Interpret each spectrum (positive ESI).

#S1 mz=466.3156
> 199.149  28 = C15H19+
> 209.134  43 = C16H17+
> 213.164  26 = C16H21+
> 227.144  42 = C16H19O+
> 227.180  30 = C17H23+
> 319.242  71 = C24H31+
> 337.252  100 = C24H33O+
> 338.256  32
> 412.285  75 = C26H38NO3+ (loss of 3 H2O)
> 413.287  21
Interpretation: C26H43NO6, [M+H]+: glycocholic acid or an isomer (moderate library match). CC(CCC(=O)NCC(=O)O)C1CCC2C3C(O)CC4CC(O)CCC4(C)C3CC(O)C12C. Class: Lipids and lipid-like molecules / Steroids and steroid derivatives. Retention 596 s.

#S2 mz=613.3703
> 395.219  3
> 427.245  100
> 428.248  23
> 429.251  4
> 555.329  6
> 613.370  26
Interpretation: C34H54NaO8+; most likely C34H54O8 as [M+Na]+. No structure assigned. Class: Macrolides and analogues. Confidence 0.98. Retention 641 s.

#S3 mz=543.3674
> 147.119  100 = C11H15+
> 159.118  56 = C12H15+
> 161.098  47 = C11H13O+
> 173.134  74 = C13H17+
> 175.113  79 = C12H15O+
> 187.149  71 = C14H19+
> 201.128  56 = C14H17O+
> 219.138  59 = C14H19O2+
> 467.315  49 = C30H43O4+ (loss of C3H8O2)
> 507.345  44 = C33H47O4+ (loss of 2 H2O)
Interpretation: The ion is C33H51O6+. Confidence 0.96. Retention 672 s.

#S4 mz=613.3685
> 427.245  63
> 428.247  14
> 441.224  16 = C24H34NaO6+
> 442.226  9
> 443.240  12
> 544.266  15
> 545.270  5
> 581.343  7 = C33H50NaO7+ (loss of CH4O)
> 611.355  13
> 613.370  100 = C34H54NaO8+ (precursor)
Interpretation: C34H54NaO8+; most likely C34H54O8 as [M+Na]+. No structure assigned. Confidence 0.95. Retention 678 s.

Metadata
Source: Streptomyces
MS platform: Bruker maXis ESI Quadrupole TOF
Sample: material: agar culture extract; extract: methanol, solid phase extraction; medium: YPM agar
Keywords: Streptomyces, Insect-associated
Repository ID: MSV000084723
